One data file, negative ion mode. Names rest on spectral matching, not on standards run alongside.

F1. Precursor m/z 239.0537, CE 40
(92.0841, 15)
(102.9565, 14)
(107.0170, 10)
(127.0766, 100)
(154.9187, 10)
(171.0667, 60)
Ion C9H12NaO6-, likely [M-H+HCOONa]- of C8H12O4; structure open. This ion alone may not settle the call. Observed at 525 s.

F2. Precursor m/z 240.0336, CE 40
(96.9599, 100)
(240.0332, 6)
Ion C10H10NO4S-, likely [M-H]- of C10H11NO4S; structure open. Likely class: Indoles and derivatives. Observed at 553 s.
Possible structures for C10H11NO4S [M-H]- (probability): 0.11 O=S(=O)(O)OCCc1c[nH]c2ccccc12 (in silico) | 0.05 O=S(=O)(O)OCCc1cc2ccccc2[nH]1 (in silico) | 0.84 not listed

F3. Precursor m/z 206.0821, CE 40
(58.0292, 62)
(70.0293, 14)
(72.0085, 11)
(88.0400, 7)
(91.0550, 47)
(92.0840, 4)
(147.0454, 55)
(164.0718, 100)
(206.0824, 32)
N-acetylphenylalanine, C11H13NO3, [M-H]-, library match (level 2). SMILES CC(=O)NC(Cc1ccccc1)C(=O)O. Belongs to Carboxylic acids and derivatives. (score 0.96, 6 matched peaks). Observed at 527 s.

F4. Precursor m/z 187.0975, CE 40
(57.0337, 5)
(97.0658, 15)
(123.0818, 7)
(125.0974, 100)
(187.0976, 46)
[M-H]- of Azelaic acid (C9H16O4); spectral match. O=C(O)CCCCCCCC(=O)O. Belongs to Fatty Acyls. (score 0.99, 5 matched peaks). Observed at 554 s.

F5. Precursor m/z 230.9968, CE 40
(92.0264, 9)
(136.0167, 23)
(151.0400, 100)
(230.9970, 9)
Ion C8H7O6S-, likely [M-H]- of C8H8O6S; structure open. Observed at 528 s.
Possible structures for C8H8O6S [M-H]- (probability): 0.49 methyl-4-hydroxybenzoate O-sulfate, COC(=O)c1ccc(OS(=O)(=O)O)cc1 | 0.04 Vanillin-4-sulfate, COc1cc(C=O)ccc1OS(=O)(=O)O | 0.03 COC(=O)c1cccc(OS(=O)(=O)O)c1 (in silico) | 0.44 not listed

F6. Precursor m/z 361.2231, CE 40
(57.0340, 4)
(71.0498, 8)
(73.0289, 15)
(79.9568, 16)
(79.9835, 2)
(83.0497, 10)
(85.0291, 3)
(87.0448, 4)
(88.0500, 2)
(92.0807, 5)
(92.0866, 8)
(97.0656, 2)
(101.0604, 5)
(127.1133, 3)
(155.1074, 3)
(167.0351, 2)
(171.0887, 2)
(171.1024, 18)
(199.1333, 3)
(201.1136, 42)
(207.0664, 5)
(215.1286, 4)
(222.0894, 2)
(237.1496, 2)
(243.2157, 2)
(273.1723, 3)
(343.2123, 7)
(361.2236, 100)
Ion C18H33O7-, likely [M-H]- of C18H34O7; structure open. Observed at 523 s.

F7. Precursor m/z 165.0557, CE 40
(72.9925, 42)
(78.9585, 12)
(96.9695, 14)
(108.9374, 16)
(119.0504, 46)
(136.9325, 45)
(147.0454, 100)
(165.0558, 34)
Level 2: 3-phenyllactic acid | C9H10O3 | [M-H]- | OC(=O)C(O)Cc1ccccc1. (Phenylpropanoic acids). Observed at 525 s.

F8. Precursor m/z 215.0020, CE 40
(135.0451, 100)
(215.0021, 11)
Ion C8H7O5S-, likely [M-H]- of C8H8O5S; structure open. Likely class: Organic sulfuric acids and derivatives. Observed at 556 s.
Possible structures for C8H8O5S [M-H]- (probability): 0.21 (5-ethenyl-2-hydroxyphenyl)oxidanesulfonic acid, C=Cc1ccc(O)c(OS(=O)(=O)O)c1 | 0.04 (4-ethenyl-2-hydroxyphenyl) hydrogen sulfate, C=Cc1ccc(OS(=O)(=O)O)c(O)c1 (in silico) | 0.75 not listed

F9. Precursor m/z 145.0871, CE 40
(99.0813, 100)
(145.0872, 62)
The ion is C7H13O3-. Observed at 558 s.

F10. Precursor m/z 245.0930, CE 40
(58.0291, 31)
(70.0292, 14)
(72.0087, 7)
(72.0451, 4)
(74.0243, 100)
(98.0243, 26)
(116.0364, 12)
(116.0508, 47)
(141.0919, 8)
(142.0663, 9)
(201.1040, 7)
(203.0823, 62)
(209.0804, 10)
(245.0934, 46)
Neutral formula C13H14N2O3 ([M-H]-); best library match N-Acetyltryptophan, SMILES CC(=O)NC(Cc1c[nH]c2ccccc12)C(=O)O. Compound class: Carboxylic acids and derivatives. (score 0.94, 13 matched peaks). Observed at 553 s.

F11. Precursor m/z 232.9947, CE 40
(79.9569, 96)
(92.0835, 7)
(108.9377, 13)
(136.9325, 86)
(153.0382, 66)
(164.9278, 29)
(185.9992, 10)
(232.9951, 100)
Ion C8H9O4S2-, likely [M-H]- of C8H10O4S2; structure open. Likely class: Organic sulfuric acids and derivatives. Observed at 559 s.
Possible structures for C8H10O4S2 [M-H]- (probability): 0.05 O=S(=O)(O)Oc1ccc(CCS)cc1 (in silico) | 0.03 CSCc1ccc(OS(=O)(=O)O)cc1 (in silico) | 0.03 CSCc1ccccc1OS(=O)(=O)O (in silico) | 0.89 not listed

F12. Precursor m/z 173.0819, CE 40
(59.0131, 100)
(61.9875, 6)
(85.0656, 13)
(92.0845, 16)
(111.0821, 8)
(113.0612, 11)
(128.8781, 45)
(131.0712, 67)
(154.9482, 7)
The ion is C8H13O4-. Observed at 555 s.

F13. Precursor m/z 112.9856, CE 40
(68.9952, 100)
The ion is C2F3O2-. Likely class: Carboxylic acids and derivatives. Possibly formed in the source. Observed at 528 s.

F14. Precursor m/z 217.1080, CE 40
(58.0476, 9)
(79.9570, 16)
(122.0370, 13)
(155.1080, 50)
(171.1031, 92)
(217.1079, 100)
The ion is C10H17O5-. Observed at 524 s.

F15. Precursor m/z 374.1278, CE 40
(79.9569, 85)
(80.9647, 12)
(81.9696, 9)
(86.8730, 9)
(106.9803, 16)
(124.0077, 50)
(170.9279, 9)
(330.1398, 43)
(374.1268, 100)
Ion C16H24NO7S-, likely [M-H]- of C16H25NO7S; structure open. Likely class: Fatty Acyls. Observed at 534 s.

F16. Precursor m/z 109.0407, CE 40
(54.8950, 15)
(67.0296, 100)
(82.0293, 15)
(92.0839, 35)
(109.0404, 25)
Ion C5H5N2O-, likely [M-H]- of C5H6N2O; structure open. Observed at 547 s.
Possible structures for C5H6N2O [M-H]- (probability): 0.43 N-[(Z)-2-cyanoethenyl]acetamide, CC(=O)NC=CC#N | 0.08 N-(1-cyanoethenyl)acetamide, C=C(C#N)NC(C)=O | 0.49 not listed

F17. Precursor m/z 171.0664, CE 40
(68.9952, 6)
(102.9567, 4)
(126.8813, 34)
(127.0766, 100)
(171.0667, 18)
Ion C8H11O4-, likely [M-H]- of C8H12O4; structure open. Observed at 521 s.
Possible structures for C8H12O4 [M-H]- (probability): 0.20 1,4-Cyclohexanedicarboxylic acid, O=C(O)C1CCC(C(=O)O)CC1 | 0.07 cyclohexane-1,1-dicarboxylic acid, O=C(O)C1(C(=O)O)CCCCC1 | 0.06 1,2-Cyclohexanedicarboxylic acid, O=C(O)C1CCCCC1C(=O)O | 0.05 1,3-Cyclohexanedicarboxylic acid, O=C(O)C1CCCC(C(=O)O)C1 | 0.62 not listed

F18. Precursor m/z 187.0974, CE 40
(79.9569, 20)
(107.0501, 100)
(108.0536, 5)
Ion C9H15O4-, likely [M-H]- of C9H16O4; structure open. Observed at 520 s.
Possible structures for C9H16O4 [M-H]- (probability): 0.09 3,4-dimethylheptanedioic acid, CC(CCC(=O)O)C(C)CC(=O)O | 0.05 Azelaic acid, O=C(O)CCCCCCCC(=O)O | 0.86 not listed

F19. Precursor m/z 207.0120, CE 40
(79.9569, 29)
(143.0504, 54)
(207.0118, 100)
Ion C10H7O3S-, likely [M-H]- of C10H8O3S; structure open. Observed at 533 s.
Possible structures for C10H8O3S [M-H]- (probability): 0.30 2-Naphthalenesulfonic acid, O=S(=O)(O)c1ccc2ccccc2c1 | 0.20 1-naphthalenesulfonate, O=S(=O)(O)c1cccc2ccccc12 | 0.50 not listed

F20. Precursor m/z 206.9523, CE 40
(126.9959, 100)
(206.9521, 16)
Ion C6H4ClO4S-, likely [M-H]- of C6H5ClO4S; structure open. Observed at 559 s.

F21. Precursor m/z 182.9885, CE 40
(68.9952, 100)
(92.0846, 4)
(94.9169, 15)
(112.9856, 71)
The ion is C3HF6O2-. Likely class: Organooxygen compounds. Observed at 528 s.

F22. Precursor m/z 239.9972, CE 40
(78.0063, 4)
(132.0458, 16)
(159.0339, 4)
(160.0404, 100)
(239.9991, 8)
Best ion formula, uncertain: C9H6NO5S-. Observed at 523 s.

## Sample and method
Species: Canis lupus familiaris
Instrument: Thermo Q Exactive Orbitrap
This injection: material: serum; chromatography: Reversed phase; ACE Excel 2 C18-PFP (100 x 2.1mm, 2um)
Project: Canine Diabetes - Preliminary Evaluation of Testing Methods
